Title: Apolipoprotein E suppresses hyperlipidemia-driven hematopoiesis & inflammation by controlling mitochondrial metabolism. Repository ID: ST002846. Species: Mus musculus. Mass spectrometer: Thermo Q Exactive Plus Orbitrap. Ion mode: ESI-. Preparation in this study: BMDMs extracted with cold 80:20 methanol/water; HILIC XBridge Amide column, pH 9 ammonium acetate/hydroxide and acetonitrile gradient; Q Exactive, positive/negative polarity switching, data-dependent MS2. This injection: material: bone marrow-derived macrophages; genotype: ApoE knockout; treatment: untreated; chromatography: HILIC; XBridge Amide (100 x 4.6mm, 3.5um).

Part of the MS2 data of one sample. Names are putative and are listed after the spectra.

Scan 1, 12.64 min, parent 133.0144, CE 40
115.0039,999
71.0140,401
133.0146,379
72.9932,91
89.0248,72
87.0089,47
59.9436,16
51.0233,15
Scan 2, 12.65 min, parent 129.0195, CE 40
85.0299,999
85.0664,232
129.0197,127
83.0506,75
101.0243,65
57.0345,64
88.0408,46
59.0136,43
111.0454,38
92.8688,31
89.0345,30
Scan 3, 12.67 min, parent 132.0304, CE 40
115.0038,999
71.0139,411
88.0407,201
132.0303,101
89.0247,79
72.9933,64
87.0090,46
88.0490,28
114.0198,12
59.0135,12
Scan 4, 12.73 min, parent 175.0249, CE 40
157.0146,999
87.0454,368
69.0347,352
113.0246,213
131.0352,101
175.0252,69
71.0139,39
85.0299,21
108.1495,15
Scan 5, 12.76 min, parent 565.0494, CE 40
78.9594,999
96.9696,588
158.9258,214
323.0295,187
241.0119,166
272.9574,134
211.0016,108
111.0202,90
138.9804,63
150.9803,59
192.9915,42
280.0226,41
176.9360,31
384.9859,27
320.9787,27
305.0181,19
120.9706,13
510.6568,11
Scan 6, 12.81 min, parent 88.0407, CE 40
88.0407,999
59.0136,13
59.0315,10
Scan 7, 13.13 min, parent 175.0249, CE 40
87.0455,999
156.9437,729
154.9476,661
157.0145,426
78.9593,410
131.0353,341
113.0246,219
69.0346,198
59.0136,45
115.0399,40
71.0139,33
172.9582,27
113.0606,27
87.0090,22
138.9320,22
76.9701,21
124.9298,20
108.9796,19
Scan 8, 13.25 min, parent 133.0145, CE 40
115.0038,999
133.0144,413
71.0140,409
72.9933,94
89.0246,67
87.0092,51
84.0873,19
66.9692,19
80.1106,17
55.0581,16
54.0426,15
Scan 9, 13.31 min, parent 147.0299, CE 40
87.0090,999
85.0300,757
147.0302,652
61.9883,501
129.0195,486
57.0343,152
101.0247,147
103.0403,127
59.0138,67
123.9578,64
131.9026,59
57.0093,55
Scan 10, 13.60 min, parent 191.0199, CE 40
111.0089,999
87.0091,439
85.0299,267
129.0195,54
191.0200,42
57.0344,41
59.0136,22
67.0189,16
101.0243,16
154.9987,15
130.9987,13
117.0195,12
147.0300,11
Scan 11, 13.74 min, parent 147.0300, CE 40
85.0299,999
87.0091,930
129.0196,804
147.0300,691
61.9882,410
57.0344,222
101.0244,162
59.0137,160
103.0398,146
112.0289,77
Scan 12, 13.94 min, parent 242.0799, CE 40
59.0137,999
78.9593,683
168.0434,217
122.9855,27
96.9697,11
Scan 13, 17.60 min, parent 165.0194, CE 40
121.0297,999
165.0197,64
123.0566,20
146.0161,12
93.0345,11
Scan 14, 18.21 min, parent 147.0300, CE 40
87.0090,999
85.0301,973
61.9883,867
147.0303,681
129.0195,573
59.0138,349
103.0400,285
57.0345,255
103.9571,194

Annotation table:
1 (133.0144): Neutral formula C4H6O5 ([M-H]-); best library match Malic acid, SMILES OC(=O)CC(O)C(=O)O.
2 (129.0195): Likely formula C5H6O4 ([M-H]-, ion C5H5O4-).
Structure candidates for C5H6O4 [M-H]-, most likely first: Itaconic acid, C=C(CC(=O)O)C(=O)O 0.20; 3-hydroxy-4-oxopent-2-enoic acid, CC(=O)C(O)=CC(=O)O 0.04; other 0.76
3 (132.0304): C4H7NO4, seen as [M-H]-; assigned to Aspartic acid, NC(CC(=O)O)C(=O)O.
Structure candidates for C4H7NO4 [M-H]-, most likely first: Aspartic acid, NC(CC(=O)O)C(=O)O 0.95; other 0.05
4 (175.0249): Level 2: Tricarballylic acid | C6H8O6 | [M-H]- | O=C(O)CC(CC(=O)O)C(=O)O
5 (565.0494): [M-H]- of Uridine diphosphate glucose (C15H24N2O17P2); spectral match. O=c1nc(O)ccn1C1OC(COP(=O)(O)OP(=O)(O)OC2OC(CO)C(O)C(O)C2O)C(O)C1O No standard was run, so an isomer is possible.
6 (88.0407): Ion formula C3H6NO2-; adduct and structure open. Possibly formed in the source.
7 (175.0249): Ion formula C6H7O6-; adduct and structure open.
8 (133.0145): Neutral formula C4H6O5 ([M-H]-); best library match Malic acid, SMILES O=C(O)CC(O)C(=O)O.
9 (147.0299): Ion formula C5H7O5-; adduct and structure open. Estimated probability 1.00.
10 (191.0199): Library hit: Citric acid; C6H8O7; [M-H]-; O=C(O)CC(O)(CC(=O)O)C(=O)O.
11 (147.0300): Neutral formula C5H8O5 ([M-H]-); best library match Citramalic acid, SMILES CC(O)(CC(=O)O)C(=O)O. The isomer 3-Hydroxyglutaric acid (O=C(O)CC(O)CC(=O)O) fits about as well.
12 (242.0799): Ion formula C7H17NO6P-; adduct and structure open. Estimated probability 0.95.
13 (165.0194): Likely formula C8H6O4 ([M-H]-, ion C8H5O4-). Estimated probability 0.95.
14 (147.0300): Ion formula C5H7O5-; adduct and structure open.
